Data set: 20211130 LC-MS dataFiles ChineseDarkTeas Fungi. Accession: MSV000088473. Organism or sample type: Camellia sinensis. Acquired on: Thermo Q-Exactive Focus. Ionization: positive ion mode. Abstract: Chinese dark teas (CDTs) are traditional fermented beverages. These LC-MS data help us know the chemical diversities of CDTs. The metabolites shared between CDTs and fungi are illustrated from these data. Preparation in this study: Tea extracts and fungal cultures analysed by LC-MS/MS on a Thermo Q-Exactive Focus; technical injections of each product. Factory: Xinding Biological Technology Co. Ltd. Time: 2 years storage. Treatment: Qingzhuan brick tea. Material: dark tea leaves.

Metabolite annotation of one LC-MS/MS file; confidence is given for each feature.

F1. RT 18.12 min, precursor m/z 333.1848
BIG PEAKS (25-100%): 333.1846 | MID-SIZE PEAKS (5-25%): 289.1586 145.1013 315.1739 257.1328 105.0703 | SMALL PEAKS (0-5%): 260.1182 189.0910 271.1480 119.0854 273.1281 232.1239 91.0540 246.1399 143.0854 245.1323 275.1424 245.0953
The ion is C23H25O2+. (p = 0.90).
Fragment ions: 333.1846 precursor; 315.1739 C23H23O+ (H2O lost); 289.1586 C21H21O+ (C2H4O lost); 275.1424 C20H19O+ (C3H6O lost); 273.1281 C20H17O+ (C3H8O lost); 271.1480 C21H19+ (C2H6O2 lost); 257.1328 C20H17+ (C3H8O2 lost); 246.1399 C19H18+•; 245.1323 C19H17+ (C4H8O2 lost); 189.0910 C12H13O2+; 145.1013 C11H13+; 143.0854 C11H11+; 119.0854 C9H11+; 105.0703 C8H9+; 91.0540 C7H7+

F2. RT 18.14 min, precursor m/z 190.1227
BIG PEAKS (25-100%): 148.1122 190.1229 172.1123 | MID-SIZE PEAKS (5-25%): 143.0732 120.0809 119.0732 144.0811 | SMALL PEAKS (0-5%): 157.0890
Likely formula C12H15NO ([M+H]+, ion C12H16NO+). (p = 0.91).
Fragment ions: 190.1229 precursor; 172.1123 C12H14N+ (H2O lost); 148.1122 C10H14N+ (C2H2O lost); 144.0811 C10H10N+ (C2H6O lost); 143.0732 C10H9N+•; 120.0809 C8H10N+ (C4H6O lost); 119.0732 C8H9N+•

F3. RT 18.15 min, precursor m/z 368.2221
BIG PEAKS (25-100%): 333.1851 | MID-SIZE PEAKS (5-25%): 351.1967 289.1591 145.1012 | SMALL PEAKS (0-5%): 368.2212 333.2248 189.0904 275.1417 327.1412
The ion is C23H30NO3+. (p = 1.00).
Fragment ions: 368.2212 precursor; 351.1967 C23H27O3+ (NH3 lost); 333.1851 C23H25O2+ (H2O + NH3 lost); 289.1591 C21H21O+ (C2H9NO2 lost); 189.0904 C12H13O2+; 145.1012 C11H13+

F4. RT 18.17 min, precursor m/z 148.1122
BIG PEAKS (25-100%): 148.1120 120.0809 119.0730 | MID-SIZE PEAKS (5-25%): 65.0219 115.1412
Likely formula C10H13N ([M+H]+, ion C10H14N+). (p = 0.91).
Fragment ions: 148.1120 precursor; 120.0809 C8H10N+ (C2H4 lost); 119.0730 C8H9N+•
Chance of each structure: 11% 2-(N-ethylanilino)ethanol, CCN(CCO)c1ccccc1 as [M+H-H2O]+; 4% 1-(4-ethylphenyl)aziridine, CCc1ccc(N2CC2)cc1 as [M+H]+; 85% something else

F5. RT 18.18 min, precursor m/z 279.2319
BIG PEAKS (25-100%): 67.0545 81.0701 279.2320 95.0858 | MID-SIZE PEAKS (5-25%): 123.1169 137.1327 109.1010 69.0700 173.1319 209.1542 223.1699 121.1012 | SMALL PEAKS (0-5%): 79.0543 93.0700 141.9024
The ion is C18H31O2+. Class: Fatty Acyls. (p = 1.00).
Fragment ions: 279.2320 precursor; 223.1699 C14H23O2+ (C4H8 lost); 209.1542 C13H21O2+ (C5H10 lost); 137.1327 C10H17+; 123.1169 C9H15+; 121.1012 C9H13+; 109.1010 C8H13+; 95.0858 C7H11+; 93.0700 C7H9+; 81.0701 C6H9+; 79.0543 C6H7+; 69.0700 C5H9+; 67.0545 C5H7+
